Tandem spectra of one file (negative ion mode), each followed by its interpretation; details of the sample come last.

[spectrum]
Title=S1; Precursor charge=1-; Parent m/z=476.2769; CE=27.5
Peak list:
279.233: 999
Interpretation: Likely formula C23H44NO7P ([M-H]-, ion C23H43NO7P-). Class: Glycerophospholipids. (p = 1.00). Retention 155 s.
Fragment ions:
- 279.233 C18H31O2-

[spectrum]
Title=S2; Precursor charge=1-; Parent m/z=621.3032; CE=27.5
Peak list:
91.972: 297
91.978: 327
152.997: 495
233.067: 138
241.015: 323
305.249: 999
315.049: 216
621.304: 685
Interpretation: Lipid: LPI 20:3 (C29H51O12P, [M-H]-). Retention 163 s.
Fragment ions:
- 621.304 C29H50O12P- (precursor)
- 305.249 C20H33O2-
- 233.067 C9H13O7-
- 152.997 C3H6O5P-

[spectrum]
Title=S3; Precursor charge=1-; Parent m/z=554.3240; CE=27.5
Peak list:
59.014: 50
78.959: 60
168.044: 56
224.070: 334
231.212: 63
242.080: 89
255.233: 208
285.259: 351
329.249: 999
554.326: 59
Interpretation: The ion is C29H49NO7P-. Class: Glycerophospholipids. (p = 0.92). Retention 179 s.
Fragment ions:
- 554.326 C29H49NO7P- (precursor)
- 329.249 C22H33O2-
- 285.259 C21H33-
- 255.233 C16H31O2-
- 242.080 C7H17NO6P-
- 231.212 C17H27-
- 224.070 C7H15NO5P-
- 168.044 C4H11NO4P-
- 78.959 O3P-
- 59.014 C2H3O2-

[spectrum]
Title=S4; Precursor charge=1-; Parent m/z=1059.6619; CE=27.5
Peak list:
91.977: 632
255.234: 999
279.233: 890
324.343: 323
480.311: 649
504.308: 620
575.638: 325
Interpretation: Unassigned. Retention 179 s.

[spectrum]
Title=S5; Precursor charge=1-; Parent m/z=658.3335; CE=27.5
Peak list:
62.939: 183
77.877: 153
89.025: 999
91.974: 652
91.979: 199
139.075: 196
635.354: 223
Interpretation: The ion is C30H54NNaO11P-. This ion alone may not settle the call. (p = 0.93). Retention 179 s.
Fragment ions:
- 139.075 C6H12NaO2-
- 89.025 C3H5O3-

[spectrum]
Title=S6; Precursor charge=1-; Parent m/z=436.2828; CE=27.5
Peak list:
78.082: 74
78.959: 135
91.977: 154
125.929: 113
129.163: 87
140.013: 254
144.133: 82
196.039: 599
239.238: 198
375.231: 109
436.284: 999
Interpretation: The ion is C21H43NO6P-. Class: Glycerophospholipids. (p = 1.00). Retention 224 s.
Fragment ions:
- 436.284 C21H43NO6P- (precursor)
- 375.231 C19H36O5P- (C2H7NO lost)
- 239.238 C16H31O-
- 196.039 C5H11NO5P-
- 78.959 O3P-

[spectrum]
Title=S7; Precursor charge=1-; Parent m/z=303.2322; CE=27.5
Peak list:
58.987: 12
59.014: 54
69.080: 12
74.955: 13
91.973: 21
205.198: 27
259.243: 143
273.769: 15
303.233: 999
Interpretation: Likely formula C20H32O2 ([M-H]-, ion C20H31O2-). (p = 0.94). Retention 244 s.
Fragment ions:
- 303.233 C20H31O2- (precursor)
- 259.243 C19H31- (CO2 lost)
- 205.198 C15H25- (C5H6O2 lost)
- 59.014 C2H3O2-

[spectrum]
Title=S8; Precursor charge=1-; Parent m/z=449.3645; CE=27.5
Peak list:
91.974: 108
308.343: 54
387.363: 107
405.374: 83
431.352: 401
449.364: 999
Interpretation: The ion is C28H49O4-. (p = 0.99). Retention 286 s.
Fragment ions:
- 449.364 C28H49O4- (precursor)
- 431.352 C28H47O3- (H2O lost)
- 405.374 C27H49O2- (CO2 lost)
- 387.363 C27H47O- (CH2O3 lost)

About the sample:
MS platform: Thermo Q Exactive Orbitrap
Run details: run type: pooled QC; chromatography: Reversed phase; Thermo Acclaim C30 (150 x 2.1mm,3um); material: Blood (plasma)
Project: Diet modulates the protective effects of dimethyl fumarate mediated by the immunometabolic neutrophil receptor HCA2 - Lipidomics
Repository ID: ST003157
